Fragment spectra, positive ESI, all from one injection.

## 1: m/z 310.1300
- low abundance (<8%): 278.8835	278.1021 [C14H16NO5+ (CH4O lost)]	149.0600 [C9H9O2+]	121.0649 [C8H9O+]	107.0493 [C7H7O+]	98.0602	88.0758 [C4H10NO+]	88.0395 [C3H6NO2+]	86.0966 [C5H12N+]
- less abundant (8-33%): 310.1292 [precursor]	177.0549 [C10H9O3+]	167.0705 [C9H11O3+]
- abundant (>33%): 134.0364 [C8H6O2+•]	116.0708 [C5H10NO2+]
Annotation: Likely formula C15H19NO6 ([M+H]+, ion C15H20NO6+). Estimated probability 0.91. Elutes at 3.6 min.

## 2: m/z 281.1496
- low abundance (<8%): 120.0810 [C8H10N+]	86.0966 [C5H12N+]
- less abundant (8-33%): 249.0894	231.1134 [C13H15N2O2+ (CH6O2 lost)]	202.0731	161.0810 [C7H13O4+]	131.0704 [C6H11O3+]	118.0323	117.0546 [C5H9O3+]	89.0598	87.0443 [C4H7O2+]
- abundant (>33%): 281.1496 [precursor]	249.1235 [C13H17N2O3+ (CH4O lost)]	99.0442 [C5H7O2+]
Annotation: Tentative composition C14H21N2O4+. Estimated probability 0.72. Elutes at 3.8 min.

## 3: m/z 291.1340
- low abundance (<8%): 274.1068 [C15H16NO4+ (NH3 lost)]	247.1444	246.1120 [C14H16NO3+ (CH3NO lost)]	231.1140 [C13H15N2O2+ (C2H4O2 lost)]	217.0983 [C12H13N2O2+ (C3H6O2 lost)]	214.0990	200.0946	189.1033
- less abundant (8-33%): 273.1234 [C15H17N2O3+ (H2O lost)]	259.1077 [C14H15N2O3+ (CH4O lost)]	124.0759 [C7H10NO+]
- abundant (>33%): 291.1343 [precursor]	245.1289 [C14H17N2O2+ (CH2O2 lost)]	215.1183 [C13H15N2O+ (C2H4O3 lost)]
Annotation: Composition C15H19N2O4+; not identified further. Estimated probability 0.99. Elutes at 3.9 min.

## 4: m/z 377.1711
- low abundance (<8%): 359.1215	317.1150	313.1176 [C17H17N2O4+ (C2H8O2 lost)]	285.1227 [C16H17N2O3+ (C3H8O3 lost)]	281.0916 [C16H13N2O3+ (C3H12O3 lost)]	257.1273	245.0947	243.1122 [C14H15N2O2+]	86.0952
- less abundant (8-33%): 345.1824	314.1261 [C17H18N2O4+•]
- abundant (>33%): 377.1729 [precursor]	345.1451 [C18H21N2O5+ (CH4O lost)]	317.1495 [C17H21N2O4+ (C2H4O2 lost)]
Annotation: Likely formula C19H24N2O6 ([M+H]+, ion C19H25N2O6+). Estimated probability 0.94. Elutes at 4.0 min.

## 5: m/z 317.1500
- low abundance (<8%): 285.1223	243.1136	185.9632	184.9600	158.1372	157.1340	146.0965 [C10H12N+]	115.0391	100.1122	87.1000	86.0966 [C5H12N+]
- less abundant (8-33%): 174.0916 [C11H12NO+]
- abundant (>33%): 317.1499 [precursor]	257.1287 [C15H17N2O2+ (C2H4O2 lost)]
Annotation: Composition C17H21N2O4+; not identified further. Estimated probability 0.99. Elutes at 4.1 min.

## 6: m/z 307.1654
- low abundance (<8%): 275.1046	261.1604 [C15H21N2O2+ (CH2O2 lost)]	257.1283 [C15H17N2O2+ (CH6O2 lost)]	216.1259
- less abundant (8-33%): 275.1391 [C15H19N2O3+ (CH4O lost)]	229.1341 [C14H17N2O+ (C2H6O3 lost)]
- abundant (>33%): 307.1653 [precursor]	289.1546 [C16H21N2O3+ (H2O lost)]
Annotation: Likely formula C16H22N2O4 ([M+H]+, ion C16H23N2O4+). Estimated probability 0.92. Elutes at 4.1 min.

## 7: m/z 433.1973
- low abundance (<8%): 332.1705	136.0762 [C8H10NO+]	129.1026 [C6H13N2O+]	117.0551 [C5H9O3+]	84.0447 [C4H6NO+]
- less abundant (8-33%): 415.1898	107.0490 [C7H7O+]	87.0999	86.0966 [C5H12N+]	84.0810 [C5H10N+]
- abundant (>33%): 433.1995 [precursor]	289.1547 [C16H21N2O3+]	257.1288 [C15H17N2O2+]	215.1185 [C13H15N2O+]
Annotation: Tentative composition C22H29N2O7+. Estimated probability 0.82. Elutes at 4.2 min.

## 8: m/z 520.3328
- low abundance (<8%): 221.1388 [C10H21O5+ (*CCOCCOCCOCCOCCO)]	131.0704 [C6H11O3+]
- less abundant (8-33%): 503.3063 [C22H47O12+ (NH3 lost)]	177.1123 [C8H17O4+ (*CCOCCOCCOCCO)]	87.0442 [C4H7O2+]
- abundant (>33%): 133.0860 [C6H13O3+ (*CCOCCOCCO)]	89.0598 [C4H9O2+ (*CCOCCO)]
Annotation: Putatively undecaethylene glycol (C22H46O12, [M+NH4]+): OCCOCCOCCOCCOCCOCCOCCOCCOCCOCCOCCO. Elutes at 4.2 min.

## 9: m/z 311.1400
- low abundance (<8%): 279.1348	251.1109	248.1072 [C17H14NO+ (CH5NO2 lost)]	206.0969	200.0707 [C12H10NO2+]	154.0501 [C7H8NO3+]	146.0602 [C9H8NO+]	144.0809
- less abundant (8-33%): 234.0917 [C16H12NO+ (C2H7NO2 lost)]	205.0979 [C11H13N2O2+]	107.0493 [C7H7O+]
- abundant (>33%): 294.1123 [C18H16NO3+ (NH3 lost)]	188.0709 [C11H10NO2+]	130.0653 [C9H8N+]
Annotation: Composition C18H19N2O3+; not identified further. Estimated probability 1.00. Elutes at 4.3 min.

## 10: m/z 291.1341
- low abundance (<8%): 274.1081 [C15H16NO4+ (NH3 lost)]	259.1085 [C14H15N2O3+ (CH4O lost)]	245.1311	226.0742	213.1035 [C13H13N2O+ (C2H6O3 lost)]	198.0780	129.0183	120.0811	107.0493	86.0967
- less abundant (8-33%): 241.0974 [C14H13N2O2+ (CH6O2 lost)]	231.1136 [C13H15N2O2+ (C2H4O2 lost)]
- abundant (>33%): 291.1346 [precursor]	273.1235 [C15H17N2O3+ (H2O lost)]
Annotation: Likely formula C15H18N2O4 ([M+H]+, ion C15H19N2O4+). Estimated probability 0.83. Elutes at 4.3 min.
Chance of each structure for C15H18N2O4 [M+H]+: Limazepine B1, CCC1=CN2C(=O)c3ccc(OC)c(O)c3NC(O)C2C1, p=11%; COC1=C(C)C(=O)C2=C(C1=O)C(C)C1(O)C3C(CN21)N3C (in silico), p=5%; COC1=C(C)C(=O)C2=C(C1=O)C(CO)C1C3C(CN21)N3C, p=3%; none of these, p=81%

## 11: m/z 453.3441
- low abundance (<8%): 340.2600 [C18H34N3O3+]	339.2756 [C18H35N4O2+]	321.2648	227.1758 [C12H23N2O2+]	208.1810	113.1074 [C6H13N2+]
- less abundant (8-33%): 228.1596 [C12H22NO3+]	226.1917 [C12H24N3O+]	96.0808 [C6H10N+]
- abundant (>33%): 453.3441 [precursor]	435.3335 [C24H43N4O3+ (H2O lost)]	322.2491 [C18H32N3O2+]	209.1651 [C12H21N2O+]	114.0915 [C6H12NO+]
Annotation: Composition C24H45N4O4+; not identified further. Estimated probability 0.99. Elutes at 4.4 min.

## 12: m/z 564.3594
- low abundance (<8%): 547.3331 [C24H51O13+ (NH3 lost)]	221.1387 [C10H21O5+ (*CCOCCOCCOCCOCCO)]	175.0967 [C8H15O4+]	131.0704 [C6H11O3+]
- less abundant (8-33%): 177.1123 [C8H17O4+ (*CCOCCOCCOCCO)]	87.0442 [C4H7O2+]
- abundant (>33%): 133.0860 [C6H13O3+ (*CCOCCOCCO)]	89.0598 [C4H9O2+ (*CCOCCO)]
Annotation: Neutral formula C24H50O13 ([M+NH4]+); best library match dodecaethylene glycol, SMILES OCCOCCOCCOCCOCCOCCOCCOCCOCCOCCOCCOCCO. Elutes at 4.4 min.

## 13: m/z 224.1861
- low abundance (<8%): 189.1488 [C10H21O3+ (H2O + NH3 lost)]	99.0804
- less abundant (8-33%): 207.1593 [C10H23O4+ (NH3 lost)]	117.0910 [C6H13O2+]
- abundant (>33%): 131.1067 [C7H15O2+ (C3H11NO2 lost)]
Annotation: Likely formula C10H22O4 ([M+NH4]+, ion C10H26NO4+). Class: Organooxygen compounds. Estimated probability 0.99. Elutes at 4.5 min.
Chance of each structure for C10H22O4 [M+NH4]+: COCC(C)OCC(C)OCC(C)O, p=8%; 3-[3-(3-methoxypropoxy)propoxy]propan-1-ol, COCCCOCCCOCCCO, p=7%; 1-[1-(2-methoxypropoxy)propan-2-yloxy]propan-2-ol, COC(C)COCC(C)OCC(C)O, p=7%; 1-[2-(2-methoxypropoxy)propoxy]propan-2-ol, COC(C)COC(C)COCC(C)O, p=3%; none of these, p=75%

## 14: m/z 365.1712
- less abundant (8-33%): 283.1076 [C16H15N2O3+ (C2H10O3 lost)]	241.1192 [C11H17N2O4+]	227.1019	162.0552 [C9H8NO2+]	130.0500 [C5H8NO3+]	129.0659 [C5H9N2O2+]	94.0288 [C5H4NO+]
- abundant (>33%): 347.1606 [C18H23N2O5+ (H2O lost)]	333.1447 [C17H21N2O5+ (CH4O lost)]	315.1337 [C17H19N2O4+ (CH6O2 lost)]	187.0755 [C12H11O2+]	159.0806 [C11H11O+]	145.0650 [C10H9O+]	107.0492 [C7H7O+]
Annotation: Likely formula C18H24N2O6 ([M+H]+, ion C18H25N2O6+). Estimated probability 0.86. Elutes at 4.5 min.

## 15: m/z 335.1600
- low abundance (<8%): 289.1532	229.1371	211.0540	194.0272	192.1259	150.0550 [C8H8NO2+]	122.0603	107.0493 [C7H7O+]
- less abundant (8-33%): 303.1339 [C16H19N2O4+ (CH4O lost)]	285.1234 [C16H17N2O3+ (CH6O2 lost)]	259.1444 [C15H19N2O2+ (C2H4O3 lost)]
- abundant (>33%): 335.1605 [precursor]	317.1495 [C17H21N2O4+ (H2O lost)]	257.1288 [C15H17N2O2+ (C2H6O3 lost)]
Annotation: Likely formula C17H22N2O5 ([M+H]+, ion C17H23N2O5+). Estimated probability 0.93. Elutes at 4.8 min.

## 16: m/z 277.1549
- low abundance (<8%): 245.0813	227.0709	199.0755 [C13H11O2+ (C2H10N2O lost)]	149.0600 [C9H9O2+]	129.0182	121.0650 [C8H9O+]	97.0286 [C5H5O2+]
- less abundant (8-33%): 231.1502 [C14H19N2O+ (CH2O2 lost)]	192.1259 [C11H16N2O+•]	124.0759 [C7H10NO+]	107.0493 [C7H7O+]
- abundant (>33%): 277.1554 [precursor]	259.1444 [C15H19N2O2+ (H2O lost)]	125.0235 [C6H5O3+]
Annotation: Likely formula C15H20N2O3 ([M+H]+, ion C15H21N2O3+). Estimated probability 0.85. Elutes at 4.8 min.

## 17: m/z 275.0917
- low abundance (<8%): 233.0811 [C13H13O4+ (C2H2O lost)]	159.0806	149.0235 [C8H5O3+]	141.0700	121.0285 [C7H5O2+]	83.0129
- less abundant (8-33%): 275.0914 [precursor]	243.0654 [C14H11O4+ (CH4O lost)]	197.0599 [C13H9O2+ (C2H6O3 lost)]	187.0755 [C12H11O2+ (C3H4O3 lost)]	169.0649 [C12H9O+]	145.0650 [C10H9O+]	107.0492
- abundant (>33%): 215.0705 [C13H11O3+ (C2H4O2 lost)]
Annotation: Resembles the [M]+ spectrum of Pelargonidin (Oc1ccc(-c2[o+]c3cc(O)cc(O)c3cc2O)cc1, m/z 271.0601); the precursor differs by +H4. That gives C15H15O5+. Treat the relationship as a lead only. Elutes at 5.2 min.

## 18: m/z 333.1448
- less abundant (8-33%): 315.1335 [C17H19N2O4+ (H2O lost)]	301.1544	270.1367 [C16H18N2O2+•]	243.1139 [C14H15N2O2+ (C3H6O3 lost)]	241.0985	228.1028 [C14H14NO2+]	210.0304	148.0041	86.0966 [C5H12N+]
- abundant (>33%): 333.1435 [precursor]	301.1190 [C16H17N2O4+ (CH4O lost)]	283.1083 [C16H15N2O3+ (CH6O2 lost)]	273.1236 [C15H17N2O3+ (C2H4O2 lost)]	255.1132 [C15H15N2O2+ (C2H6O3 lost)]
Annotation: Likely formula C17H20N2O5 ([M+H]+, ion C17H21N2O5+). Estimated probability 0.79. Elutes at 5.2 min.

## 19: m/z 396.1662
- low abundance (<8%): 346.1290 [C18H20NO6+ (CH6O2 lost)]	304.1179 [C16H18NO5+ (C3H8O3 lost)]	290.1024 [C15H16NO5+]	203.1068 [C13H15O2+]
- less abundant (8-33%): 364.1397 [C18H22NO7+ (CH4O lost)]	189.0912 [C12H13O2+]
- abundant (>33%): 332.1131 [C17H18NO6+ (C2H8O2 lost)]	231.1020 [C14H15O3+]
Annotation: Composition C19H26NO8+; not identified further. Estimated probability 0.97. Elutes at 5.2 min.

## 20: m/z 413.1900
- low abundance (<8%): 396.1663 [C19H26NO8+ (NH3 lost)]	378.1570	346.1295	304.1176 [C16H18NO5+]	290.1025	203.1067
- less abundant (8-33%): 189.0911 [C12H13O2+]
- abundant (>33%): 364.1397 [C18H22NO7+ (CH7NO lost)]	332.1132 [C17H18NO6+ (C2H11NO2 lost)]	231.1020 [C14H15O3+]
Annotation: Likely formula C19H25NO8 ([M+NH4]+, ion C19H29N2O8+). Estimated probability 0.94. Elutes at 5.2 min.

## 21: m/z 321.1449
- low abundance (<8%): 303.1335 [C16H19N2O4+ (H2O lost)]	289.1183 [C15H17N2O4+ (CH4O lost)]	271.1082 [C15H15N2O3+ (CH6O2 lost)]	261.1238 [C14H17N2O3+ (C2H4O2 lost)]	230.0815 [C13H12NO3+ (C3H9NO2 lost)]	219.1135 [C12H15N2O2+]	205.0976 [C11H13N2O2+]	202.0864 [C12H12NO2+]	196.1334 [C11H18NO2+]	178.0864 [C10H12NO2+]	125.0962 [C8H13O+]
- less abundant (8-33%): 247.1080 [C13H15N2O3+ (C3H6O2 lost)]
- abundant (>33%): 321.1447 [precursor]	279.1339 [C14H19N2O4+ (C2H2O lost)]
Annotation: Likely formula C16H20N2O5 ([M+H]+, ion C16H21N2O5+). Estimated probability 0.84. Elutes at 5.3 min.

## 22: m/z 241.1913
- low abundance (<8%): 223.1810
- less abundant (8-33%): 241.1915 [precursor]	98.0966 [C6H12N+]	81.0702 [C6H9+]
- abundant (>33%): 116.1072 [C6H14NO+]
Annotation: Composition C13H25N2O2+; not identified further. Estimated probability 1.00. Elutes at 5.5 min.

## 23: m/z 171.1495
- less abundant (8-33%): 83.0857 [C6H11+ (C3H8N2O lost)]
- abundant (>33%): 171.1493 [precursor]	89.0711 [C3H9N2O+ (C6H10 lost)]
Annotation: Likely formula C9H18N2O ([M+H]+, ion C9H19N2O+). Estimated probability 0.93. Elutes at 5.6 min.
Chance of each structure for C9H18N2O [M+H]+: 2-amino-N-cyclohexylpropanamide, CC(N)C(=O)NC1CCCCC1, p=8%; 2-(methylamino)-N-(1-methylcyclopentyl)acetamide, CNCC(=O)NC1(C)CCCC1, p=4%; 1-Cyclohexyl-3-ethylurea, CCNC(=O)NC1CCCCC1, p=4%; none of these, p=84%

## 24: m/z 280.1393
- low abundance (<8%): 171.0289	161.0445	139.0026	111.0077 [C5H3O3+]	101.0234 [C4H5O3+]
- less abundant (8-33%): 217.1073 [C10H17O5+ (CH5NO2 lost)]	203.0914 [C9H15O5+ (C2H7NO2 lost)]
- abundant (>33%): 185.0809 [C9H13O4+ (C2H9NO3 lost)]	143.0340 [C6H7O4+]	129.0182 [C5H5O4+]
Annotation: Likely formula C11H18O7 ([M+NH4]+, ion C11H22NO7+). Class: Carboxylic acids and derivatives. Estimated probability 1.00. Elutes at 5.7 min.
Chance of each structure for C11H18O7 [M+NH4]+: CCCCOC(=O)CC(O)(CC(=O)OC)C(=O)O (in silico), p=7%; CCCCOC(=O)CC(O)(CC(=O)O)C(=O)OC (in silico), p=6%; none of these, p=87%

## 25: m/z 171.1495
- low abundance (<8%): 111.0805
- less abundant (8-33%): 83.0857 [C6H11+ (C3H8N2O lost)]
- abundant (>33%): 171.1493 [precursor]	89.0710 [C3H9N2O+ (C6H10 lost)]
Annotation: Likely formula C9H18N2O ([M+H]+, ion C9H19N2O+). Estimated probability 0.92. Elutes at 5.7 min.

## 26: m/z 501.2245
- low abundance (<8%): 441.2030 [C24H29N2O6+ (C2H4O2 lost)]	437.1725	423.1927	349.1566	301.1534	209.2013	190.1101	107.0491 [C7H7O+]	86.0965 [C5H12N+]
- abundant (>33%): 501.2244 [precursor]	469.1983 [C25H29N2O7+ (CH4O lost)]	329.1501 [C18H21N2O4+]	311.1390 [C18H19N2O3+]	269.1287 [C16H17N2O2+]
Annotation: Composition C26H33N2O8+; not identified further. Estimated probability 0.94. Elutes at 5.7 min.

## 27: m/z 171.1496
- less abundant (8-33%): 83.0857 [C6H11+ (C3H8N2O lost)]
- abundant (>33%): 171.1493 [precursor]	89.0710 [C3H9N2O+ (C6H10 lost)]
Annotation: Likely formula C9H18N2O ([M+H]+, ion C9H19N2O+). Estimated probability 0.94. Elutes at 5.8 min.

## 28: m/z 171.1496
- low abundance (<8%): 111.0806	109.1013 [C8H13+ (CH6N2O lost)]	81.0702	79.0545 [C6H7+ (C3H12N2O lost)]
- less abundant (8-33%): 153.1276	107.0857 [C8H11+ (CH8N2O lost)]	95.0857 [C7H11+ (C2H8N2O lost)]	93.0700 [C7H9+ (C2H10N2O lost)]	83.0858 [C6H11+ (C3H8N2O lost)]
- abundant (>33%): 171.1495 [precursor]	135.1170	97.0649 [C6H9O+ (C3H10N2 lost)]	89.0711 [C3H9N2O+ (C6H10 lost)]
Annotation: Likely formula C9H18N2O ([M+H]+, ion C9H19N2O+). Estimated probability 0.96. Elutes at 5.9 min.

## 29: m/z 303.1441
- low abundance (<8%): 258.1615	239.1067	213.0759 [C10H13O5+ (C4H10O2 lost)]	203.0913 [C9H15O5+]	201.0756 [C9H13O5+]	186.1489	146.0965	107.0493 [C7H7O+]
- less abundant (8-33%): 157.0136 [C6H5O5+]	147.0291 [C5H7O5+]	139.0029
- abundant (>33%): 185.0812 [C9H13O4+]	183.0657 [C9H11O4+]	129.0185 [C5H5O4+]
Annotation: Composition C14H23O7+; not identified further. Estimated probability 1.00. Elutes at 5.9 min.

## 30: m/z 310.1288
- less abundant (8-33%): 275.0921 [C15H15O5+ (H2O + NH3 lost)]	268.1183 [C13H18NO5+ (C2H2O lost)]	261.0738	250.1082 [C13H16NO4+ (C2H4O2 lost)]	246.0765 [C13H12NO4+ (C2H8O2 lost)]	218.0817 [C12H12NO3+ (C3H8O3 lost)]	215.0691	176.0709 [C10H10NO2+]	171.0808 [C12H11O+]
- abundant (>33%): 278.1027 [C14H16NO5+ (CH4O lost)]	262.0766	243.0656 [C14H11O4+ (CH9NO2 lost)]	236.0922 [C12H14NO4+ (C3H6O2 lost)]	204.0659 [C11H10NO3+]
Annotation: Composition C15H20NO6+; not identified further. Estimated probability 0.99. Elutes at 6.0 min.

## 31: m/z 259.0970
- low abundance (<8%): 147.0443 [C9H7O2+]	145.0650 [C10H9O+]
- less abundant (8-33%): 227.0708 [C14H11O3+ (CH4O lost)]	185.0600 [C12H9O2+ (C3H6O2 lost)]	157.0651 [C11H9O+]	153.0701 [C12H9+]	143.0858 [C11H11+]	142.0324	128.0622	107.0493 [C7H7O+]
- abundant (>33%): 259.0965 [precursor]	199.0756 [C13H11O2+ (C2H4O2 lost)]	181.0649 [C13H9O+ (C2H6O3 lost)]	171.0807 [C12H11O+ (C3H4O3 lost)]
Annotation: Composition C15H15O4+; not identified further. Estimated probability 1.00. Elutes at 6.0 min.

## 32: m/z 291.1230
- low abundance (<8%): 259.1388	227.0708 [C14H11O3+ (C2H8O2 lost)]	157.0651 [C11H9O+]	143.0858 [C11H11+]	95.0493 [C6H7O+]
- less abundant (8-33%): 181.0650 [C13H9O+]	153.0549 [C8H9O3+]
- abundant (>33%): 259.0968 [C15H15O4+ (CH4O lost)]	199.0757 [C13H11O2+ (C3H8O3 lost)]	171.0807 [C12H11O+]	151.0757 [C9H11O2+]	119.0494 [C8H7O+]	107.0493 [C7H7O+]	91.0544 [C7H7+]
Annotation: Likely formula C16H18O5 ([M+H]+, ion C16H19O5+). Estimated probability 0.93. Elutes at 6.0 min.

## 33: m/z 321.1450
- low abundance (<8%): 321.1437 [precursor]	304.1258	243.1144	240.1103	201.1028 [C12H13N2O+]	158.0966	129.0184
- less abundant (8-33%): 271.1080 [C15H15N2O3+ (CH6O2 lost)]
- abundant (>33%): 289.1185 [C15H17N2O4+ (CH4O lost)]	247.1080 [C13H15N2O3+ (C3H6O2 lost)]	229.0976 [C13H13N2O2+ (C3H8O3 lost)]
Annotation: Likely formula C16H20N2O5 ([M+H]+, ion C16H21N2O5+). Estimated probability 0.92. Elutes at 6.0 min.

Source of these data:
Source given for the study: environmental samples
Mass spectrometer: Q Exactive
Study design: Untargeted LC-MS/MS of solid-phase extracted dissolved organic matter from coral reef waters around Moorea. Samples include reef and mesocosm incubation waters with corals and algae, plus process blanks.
Run details: material: reef seawater dissolved organic matter (PPL extract); extract: solid-phase extraction (PPL); setting: coral reef, Moorea
Project: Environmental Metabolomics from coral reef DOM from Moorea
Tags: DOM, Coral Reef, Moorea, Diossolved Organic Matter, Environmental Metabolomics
